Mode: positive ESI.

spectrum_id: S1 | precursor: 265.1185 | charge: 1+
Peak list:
1) 128.0707 11% C6H10NO2+
2) 146.0813 16% C6H12NO3+
3) 156.0656 18% C7H10NO3+
4) 188.0921 28% C8H14NO4+
5) 229.0981 22% C13H13N2O2+
6) 247.1082 45% C13H15N2O3+
7) 247.1444 31%
8) 248.0921 9% C13H14NO4+
9) 248.1286 7%
10) 265.1193 100% precursor
$$$$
Ion formula C13H17N2O4+; adduct and structure open. (p = 0.99). It comes off at 2.9 min.

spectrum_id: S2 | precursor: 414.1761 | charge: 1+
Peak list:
1) 99.0441 40% C5H7O2+
2) 111.0442 37% C6H7O2+
3) 127.0391 42% C6H7O3+
4) 155.0340 100% C7H7O4+
5) 169.0498 88% C8H9O4+
6) 173.0449 29% C7H9O5+
7) 361.1286 36% C19H21O7+
8) 379.1033 49%
9) 379.1408 37%
10) 397.1062 32%
$$$$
Likely formula C19H24O9 ([M+NH4]+, ion C19H28NO9+). (p = 0.98). It comes off at 2.9 min.

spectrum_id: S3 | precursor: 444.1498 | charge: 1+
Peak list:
1) 111.0442 47% C6H7O2+
2) 127.0392 51% C6H7O3+
3) 345.0970 53% C18H17O7+
4) 345.1339 50%
5) 363.1079 74% C18H19O8+
6) 373.1292 50%
7) 381.1167 49%
8) 391.1023 78% C19H19O9+
9) 391.1404 68%
10) 409.1134 100% C19H21O10+
$$$$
Likely formula C19H22O11 ([M+NH4]+, ion C19H26NO11+). (p = 0.97). It comes off at 3.0 min.

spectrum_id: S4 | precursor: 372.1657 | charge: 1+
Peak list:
1) 273.1122 54% C16H17O4+
2) 291.0867 41% C15H15O6+
3) 291.1230 53% C16H19O5+
4) 301.1074 40% C17H17O5+
5) 309.0975 46% C15H17O7+
6) 319.1179 79% C17H19O6+
7) 337.0922 76%
8) 337.1291 100% C17H21O7+
9) 355.1030 54%
10) 355.1406 55%
$$$$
Likely formula C17H22O8 ([M+NH4]+, ion C17H26NO8+). (p = 0.97). It comes off at 3.0 min.

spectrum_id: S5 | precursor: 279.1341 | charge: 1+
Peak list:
1) 95.0492 10% C6H7O+
2) 111.0443 12% C6H7O2+
3) 147.0918 25% C9H11N2+
4) 219.0654 14% C12H11O4+
5) 221.0447 6%
6) 233.1284 7% C13H17N2O2+
7) 247.1083 7% C13H15N2O3+
8) 261.1239 29% C14H17N2O3+
9) 262.1063 7%
10) 279.1350 100% precursor
$$$$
Ion formula C14H19N2O4+; adduct and structure open. (p = 0.93). It comes off at 3.0 min.

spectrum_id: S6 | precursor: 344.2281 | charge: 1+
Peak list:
1) 89.0598 100% C4H9O2+
2) 133.0860 70% C6H13O3+
3) 177.1124 15% C8H17O4+
4) 263.0923 9%
5) 281.1031 9%
6) 291.1237 11%
7) 309.0979 17%
8) 309.1343 11%
9) 327.1097 13%
10) 327.2016 34% C14H31O8+
$$$$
[M+NH4]+ of C14H30O8: heptaethylene glycol, OCCOCCOCCOCCOCCOCCOCCO, or an isomer much like it. (p = 0.90). It comes off at 3.0 min.
Candidates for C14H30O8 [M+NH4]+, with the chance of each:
- heptaethylene glycol, OCCOCCOCCOCCOCCOCCOCCO 0.15
- none of these 0.85

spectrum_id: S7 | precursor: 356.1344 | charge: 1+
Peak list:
1) 87.0442 49% C4H7O2+
2) 97.0286 63% C5H5O2+
3) 99.0441 59% C5H7O2+
4) 101.0598 75% C5H9O2+
5) 111.0442 100% C6H7O2+
6) 143.0704 76% C7H11O3+
7) 321.0986 51%
8) 321.1351 48%
9) 338.1248 46% C16H20NO7+
10) 339.1117 55%
$$$$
Best ion formula, uncertain: C16H22NO8+. (p = 0.75). It comes off at 3.1 min.

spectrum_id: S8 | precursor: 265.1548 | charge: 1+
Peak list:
1) 124.0759 2%
2) 203.1185 3% C12H15N2O+
3) 219.1134 3% C12H15N2O2+
4) 219.1497 16% C13H19N2O+
5) 220.0972 2%
6) 229.1353 3%
7) 247.1090 9%
8) 247.1445 63% C14H19N2O2+
9) 248.1285 3% C14H18NO3+
10) 265.1554 100% precursor
$$$$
Ion formula C14H21N2O3+; adduct and structure open. (p = 1.00). It comes off at 3.1 min.

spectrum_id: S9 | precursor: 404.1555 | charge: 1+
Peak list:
1) 277.1075 34% C15H17O5+
2) 305.1021 60% C16H17O6+
3) 309.0972 30% C15H17O7+
4) 323.1130 76% C16H19O7+
5) 333.0971 35% C17H17O7+
6) 333.1342 37%
7) 341.1232 47% C16H21O8+
8) 351.1075 94% C17H19O8+
9) 351.1450 43%
10) 369.1185 100% C17H21O9+
$$$$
Ion formula C17H26NO10+; adduct and structure open. (p = 1.00). It comes off at 3.3 min.

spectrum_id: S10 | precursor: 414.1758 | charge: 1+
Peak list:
1) 99.0441 33% C5H7O2+
2) 111.0442 34% C6H7O2+
3) 127.0390 31% C6H7O3+
4) 155.0340 44% C7H7O4+
5) 169.0497 100% C8H9O4+
6) 201.0754 28% C9H13O5+
7) 333.1343 25% C18H21O6+
8) 361.1288 33% C19H21O7+
9) 379.1024 35%
10) 379.1404 39%
$$$$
Likely formula C19H24O9 ([M+NH4]+, ion C19H28NO9+). (p = 0.99). It comes off at 3.3 min.

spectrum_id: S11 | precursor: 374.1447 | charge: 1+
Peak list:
1) 247.0966 35% C14H15O4+
2) 275.0918 39% C15H15O5+
3) 293.1023 57% C15H17O6+
4) 303.1231 36%
5) 311.1129 54% C15H19O7+
6) 321.0973 65% C16H17O7+
7) 321.1337 55%
8) 339.1078 100% C16H19O8+
9) 339.1447 47%
10) 357.1188 41% C16H21O9+
$$$$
Likely formula C16H20O9 ([M+NH4]+, ion C16H24NO9+). (p = 0.99). It comes off at 3.3 min.

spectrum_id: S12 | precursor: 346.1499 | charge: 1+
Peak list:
1) 89.0599 27% C4H9O2+
2) 219.1018 31% C13H15O3+
3) 247.0971 45% C14H15O4+
4) 265.1081 65% C14H17O5+
5) 283.1189 45% C14H19O6+
6) 293.1031 68% C15H17O6+
7) 293.1393 33%
8) 311.1135 100% C15H19O7+
9) 311.1497 30%
10) 329.1238 47% C15H21O8+
$$$$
Likely formula C15H20O8 ([M+NH4]+, ion C15H24NO8+). (p = 0.99). It comes off at 3.4 min.

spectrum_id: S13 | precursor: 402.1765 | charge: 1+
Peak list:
1) 303.1233 67% C17H19O5+
2) 321.0973 67% C16H17O7+
3) 321.1337 63% C17H21O6+
4) 331.1180 57% C18H19O6+
5) 339.1078 51% C16H19O8+
6) 349.0919 57%
7) 349.1291 92% C18H21O7+
8) 367.1024 88%
9) 367.1398 100% C18H23O8+
10) 385.1134 42%
$$$$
Likely formula C18H24O9 ([M+NH4]+, ion C18H28NO9+). (p = 0.98). It comes off at 3.4 min.

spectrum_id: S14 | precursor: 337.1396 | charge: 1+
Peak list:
1) 273.1185 12%
2) 277.1180 16% C14H17N2O4+
3) 291.1316 16%
4) 301.1145 10%
5) 305.1134 29% C15H17N2O5+
6) 305.1495 14%
7) 319.1283 48% C16H19N2O5+
8) 319.1649 22%
9) 320.1135 17% C16H18NO6+
10) 337.1392 100% precursor
$$$$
Ion formula C16H21N2O6+; adduct and structure open. (p = 0.99). It comes off at 3.4 min.

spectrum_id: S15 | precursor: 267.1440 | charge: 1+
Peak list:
1) 89.0598 21% C4H9O2+
2) 117.0547 100% C5H9O3+
3) 133.0860 12% C6H13O3+
4) 179.1188 9%
5) 205.1700 10%
6) 222.1125 8%
7) 231.1509 10%
8) 249.1266 15%
9) 249.1601 16%
10) 250.1075 13%
$$$$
Likely formula C11H22O7 ([M+H]+, ion C11H23O7+). (p = 0.99). It comes off at 3.4 min.

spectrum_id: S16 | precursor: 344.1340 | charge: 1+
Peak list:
1) 245.1184 45%
2) 263.0928 53%
3) 263.1288 48%
4) 281.1034 53%
5) 291.0879 48%
6) 291.1240 72%
7) 309.0981 100% C15H17O7+
8) 309.1346 94%
9) 327.1090 66%
10) 327.1453 49%
$$$$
Ion formula C15H22NO8+; adduct and structure open. (p = 1.00). It comes off at 3.5 min.

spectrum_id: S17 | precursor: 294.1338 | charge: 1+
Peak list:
1) 216.1022 8% C13H14NO2+
2) 230.1178 21% C14H16NO2+
3) 234.1122 6% C13H16NO3+
4) 244.0969 6% C14H14NO3+
5) 248.1277 15% C14H18NO3+
6) 258.1127 6% C15H16NO3+
7) 262.1067 20% C14H16NO4+
8) 276.0875 8%
9) 276.1225 100% C15H18NO4+
10) 294.1334 99% precursor
$$$$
Likely formula C15H19NO5 ([M+H]+, ion C15H20NO5+). (p = 0.90). It comes off at 3.5 min.

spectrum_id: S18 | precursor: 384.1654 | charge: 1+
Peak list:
1) 115.0391 29% C5H7O3+
2) 139.0391 43% C7H7O3+
3) 169.0497 100% C8H9O4+
4) 183.0655 22% C9H11O4+
5) 303.1234 31% C17H19O5+
6) 331.1177 38% C18H19O6+
7) 349.1300 59%
8) 366.1198 21%
9) 367.1422 53%
10) 384.1688 35% precursor
$$$$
Likely formula C18H22O8 ([M+NH4]+, ion C18H26NO8+). (p = 0.95). It comes off at 3.5 min.

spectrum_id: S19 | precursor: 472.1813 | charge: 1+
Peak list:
1) 99.0441 43% C5H7O2+
2) 127.0391 52% C6H7O3+
3) 155.0341 100% C7H7O4+
4) 355.1177 40% C20H19O6+
5) 373.1285 67% C20H21O7+
6) 391.1011 41%
7) 391.1397 63% C20H23O8+
8) 401.1201 57%
9) 419.1365 85%
10) 437.1516 97%
$$$$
Ion formula C21H30NO11+; adduct and structure open. (p = 0.99). It comes off at 3.6 min.

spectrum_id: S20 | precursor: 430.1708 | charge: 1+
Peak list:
1) 119.0704 45% C5H11O3+
2) 141.0547 77% C7H9O3+
3) 205.1072 48% C9H17O5+
4) 331.1178 53% C18H19O6+
5) 349.1286 67% C18H21O7+
6) 359.1126 41% C19H19O7+
7) 367.1398 37% C18H23O8+
8) 377.1235 88% C19H21O8+
9) 395.1342 100% C19H23O9+
10) 413.1477 41%
$$$$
Likely formula C19H24O10 ([M+NH4]+, ion C19H28NO10+). (p = 0.95). It comes off at 3.6 min.

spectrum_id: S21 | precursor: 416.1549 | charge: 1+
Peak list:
1) 289.1080 39% C16H17O5+
2) 317.1030 47% C17H17O6+
3) 335.1136 66% C17H19O7+
4) 345.1346 40%
5) 353.1246 47%
6) 363.1078 69% C18H19O8+
7) 363.1456 60%
8) 381.1190 100% C18H21O9+
9) 381.1568 45%
10) 399.1235 38%
$$$$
Likely formula C18H22O10 ([M+NH4]+, ion C18H26NO10+). (p = 0.98). It comes off at 3.7 min.

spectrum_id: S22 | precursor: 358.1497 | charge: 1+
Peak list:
1) 89.0598 92% C4H9O2+
2) 133.0861 63% C6H13O3+
3) 231.1017 31% C14H15O3+
4) 277.1075 57% C15H17O5+
5) 295.1181 44% C15H19O6+
6) 305.1021 48% C16H17O6+
7) 305.1388 43%
8) 323.1129 100% C16H19O7+
9) 323.1493 39%
10) 341.1244 71% C16H21O8+
$$$$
Ion formula C16H24NO8+; adduct and structure open. (p = 1.00). It comes off at 3.8 min.

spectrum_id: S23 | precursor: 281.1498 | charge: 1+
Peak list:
1) 122.0601 7% C7H8NO+
2) 124.0759 15% C7H10NO+
3) 208.1336 9% C12H18NO2+
4) 236.1284 10% C13H18NO3+
5) 249.1245 18% C13H17N2O3+
6) 253.1551 9% C13H21N2O3+
7) 263.1412 13%
8) 263.1759 6%
9) 264.1237 14% C14H18NO4+
10) 281.1507 100% precursor
$$$$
Ion formula C14H21N2O4+; adduct and structure open. (p = 0.91). It comes off at 3.8 min.

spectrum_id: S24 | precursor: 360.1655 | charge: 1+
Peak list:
1) 247.0966 34% C14H15O4+
2) 261.1124 55% C15H17O4+
3) 279.1229 64% C15H19O5+
4) 289.1072 34% C16H17O5+
5) 297.0970 36% C14H17O7+
6) 297.1334 40% C15H21O6+
7) 307.1178 82% C16H19O6+
8) 325.0917 40%
9) 325.1284 100% C16H21O7+
10) 343.1388 43% C16H23O8+
$$$$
Likely formula C16H22O8 ([M+NH4]+, ion C16H26NO8+). (p = 0.98). It comes off at 3.9 min.

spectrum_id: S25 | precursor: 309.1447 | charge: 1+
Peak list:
1) 203.1053 13%
2) 218.1180 17% C13H16NO2+
3) 246.1128 31% C14H16NO3+
4) 263.1385 13% C14H19N2O3+
5) 277.1209 25%
6) 277.1560 15%
7) 291.1339 36% C15H19N2O4+
8) 291.1713 24%
9) 292.1157 31%
10) 309.1462 100% precursor
$$$$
Ion formula C15H21N2O5+; adduct and structure open. (p = 0.99). It comes off at 3.9 min.

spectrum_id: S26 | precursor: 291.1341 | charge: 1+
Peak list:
1) 122.0601 8% C7H8NO+
2) 124.0758 24% C7H10NO+
3) 133.1013 19% C10H13+
4) 228.1021 7% C14H14NO2+
5) 245.1294 47% C14H17N2O2+
6) 246.1125 12% C14H16NO3+
7) 259.1089 6% C14H15N2O3+
8) 273.1242 24% C15H17N2O3+
9) 274.1078 14% C15H16NO4+
10) 291.1354 100% precursor
$$$$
Ion formula C15H19N2O4+; adduct and structure open. (p = 0.99). It comes off at 4.0 min.

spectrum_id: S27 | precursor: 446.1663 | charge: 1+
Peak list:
1) 319.1180 43% C17H19O6+
2) 333.0970 44% C17H17O7+
3) 347.1125 63% C18H19O7+
4) 347.1500 43%
5) 365.1233 88% C18H21O8+
6) 375.1448 50%
7) 383.1324 48%
8) 393.1173 76% C19H21O9+
9) 393.1557 68%
10) 411.1284 100% C19H23O10+
$$$$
Likely formula C19H24O11 ([M+NH4]+, ion C19H28NO11+). (p = 0.92). It comes off at 4.0 min.

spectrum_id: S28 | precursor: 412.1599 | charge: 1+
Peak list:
1) 313.1441 38%
2) 331.1179 58% C18H19O6+
3) 331.1548 37%
4) 349.1295 46% C18H21O7+
5) 359.1125 54% C19H19O7+
6) 359.1503 51%
7) 377.1239 100% C19H21O8+
8) 377.1612 54%
9) 394.1503 35% C19H24NO8+
10) 395.1360 82%
$$$$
Ion formula C19H26NO9+; adduct and structure open. (p = 0.99). It comes off at 4.1 min.

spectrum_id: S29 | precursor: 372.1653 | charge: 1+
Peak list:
1) 89.0598 30% C4H9O2+
2) 117.0547 100% C5H9O3+
3) 133.0860 21% C6H13O3+
4) 161.0812 11% C7H13O4+
5) 177.1122 6% C8H17O4+
6) 291.1229 8% C16H19O5+
7) 319.1176 10% C17H19O6+
8) 337.1283 15% C17H21O7+
9) 355.1391 8% C17H23O8+
10) 355.1960 10%
$$$$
Likely formula C17H22O8 ([M+NH4]+, ion C17H26NO8+). (p = 0.90). It comes off at 4.1 min.

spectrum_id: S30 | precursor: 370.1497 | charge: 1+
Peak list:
1) 181.0497 49% C9H9O4+
2) 289.1072 49% C16H17O5+
3) 289.1438 50%
4) 307.1182 50% C16H19O6+
5) 317.1387 66%
6) 335.1129 100% C17H19O7+
7) 335.1501 98%
8) 352.1407 40%
9) 353.1245 83%
10) 353.1611 54%
$$$$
Ion formula C17H24NO8+; adduct and structure open. (p = 0.99). It comes off at 4.2 min.

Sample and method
Source given for the study: environmental samples
MS platform: Q Exactive
Study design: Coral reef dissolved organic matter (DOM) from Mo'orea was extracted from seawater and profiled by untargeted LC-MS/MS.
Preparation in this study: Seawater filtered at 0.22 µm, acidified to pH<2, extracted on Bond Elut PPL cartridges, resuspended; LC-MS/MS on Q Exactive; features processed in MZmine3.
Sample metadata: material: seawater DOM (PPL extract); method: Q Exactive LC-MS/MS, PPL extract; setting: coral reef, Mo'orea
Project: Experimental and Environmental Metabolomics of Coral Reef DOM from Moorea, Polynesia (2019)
